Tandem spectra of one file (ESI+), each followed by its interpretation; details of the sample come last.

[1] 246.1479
246.1478 85 C15H20NO2+ (precursor)
187.0947 5
186.0913 28 C12H12NO+ loss of C3H8O
175.0629 6
172.0749 26 C11H10NO+ loss of C4H10O
163.0569 3
162.0547 23 C9H8NO2+ loss of C6H12
160.0700 8
159.0677 100 C10H9NO+•
158.0597 9 C10H8NO+ loss of C5H12O
144.0449 10
130.0672 5
120.0799 3
120.0443 4
What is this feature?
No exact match. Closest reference: HHQ, CCCCCCCc1cc(=O)c2ccccc2[nH]1 ([M+H]+ 244.1696), shifted by +1.9793 (+O -CH2). Likely C15H19NO2, observed as [M+H]+. The link is tentative. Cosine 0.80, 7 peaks. tR 297 s.

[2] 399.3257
399.3248 100 C27H43O2+ (precursor)
381.3165 13 C27H41O+ loss of H2O
275.2352 13
248.2459 8
247.2410 36 C18H31+
191.1069 14 C12H15O2+
173.0948 10
163.1493 7
161.0971 10
149.1323 8 C11H17+
137.0588 39 C8H9O2+
135.1161 21 C10H15+
109.1023 11
95.0854 21 C7H11+
Annotation?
The ion is C27H43O2+. Likely class: Steroids and steroid derivatives. Confidence 1.00. tR 581 s.

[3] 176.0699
176.0702 17 C10H10NO2+ (precursor)
161.0502 3
160.0714 8
159.0683 100 C10H9NO+•
158.0594 13 C10H8NO+ loss of H2O
144.0440 6
134.0605 4
131.0715 4
130.0655 31
120.0450 7
119.0365 2
104.0564 3
103.0558 5
93.0579 2
Identity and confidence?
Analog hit: Quinoline N-oxide | [O-][n+]1cccc2ccccc21 | [M+H]+ | delta +30.0106 | +CH2O. Formula C10H9NO2, [M+H]+. The link is tentative. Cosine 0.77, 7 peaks. tR 163 s.

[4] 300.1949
300.1956 100 C19H26NO2+ (precursor)
282.2798 15
216.1006 12 C13H14NO2+ loss of C6H12
198.0905 18 C13H12NO+
188.0718 12
184.0767 10
175.0614 12
174.0533 10
172.0749 20 C11H10NO+
162.0545 16 C9H8NO2+
160.0749 16 C10H10NO+
159.0682 33 C10H9NO+•
158.0600 16 C10H8NO+
144.0447 11 C9H6NO+
Annotation?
Formula only (level 4): ion C19H26NO2+; adduct uncertain. tR 368 s.

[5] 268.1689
268.1692 51 C18H22NO+ (precursor)
212.1064 2 C14H14NO+ loss of C4H8
200.1038 5
199.0982 15 C13H13NO+•
198.0908 18 C13H12NO+ loss of C5H10
186.0912 3 C12H12NO+ loss of C6H10
185.0813 2
184.0756 12 C12H10NO+ loss of C6H12
173.0829 2
172.0756 13 C11H10NO+ loss of C7H12
160.0734 9
159.0677 100 C10H9NO+•
Best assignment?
Level 3: related to the [M+H]+ ion of 2-(hept-2-en-1-yl)quinolin-4(1H)-one, CCCCC=CCc1cc(=O)c2ccccc2[nH]1, with +C2H2 (+26.0157 Da). Ion C18H22NO+, neutral C18H21NO. Most simply C2H2 more (two carbons and a double bond), position undetermined. The scaffold is a hypothesis. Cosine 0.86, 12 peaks. tR 313 s.

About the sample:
Source: Pseudomonas aeruginosa
Instrument: impact
Study design: Pseudomonas aeruginosa PAO1 was grown statically for 72 h in nine artificial sputum media formulations and LB to compare secondary metabolite production. Each medium had growth wells and cell-free control wells. A follow-up compared SCFM1 with SCFM1 plus porcine gastric mucin.
Run details: medium: Romling artificial sputum medium; setting: static 24-well plate, 37 C; time: 72 h; porcine gastric mucin % w/v: 0.5; strain: PAO1
Study: Artificial Sputum Medium Formulation Impacts Psuedomonas aeruginosa Chemotype
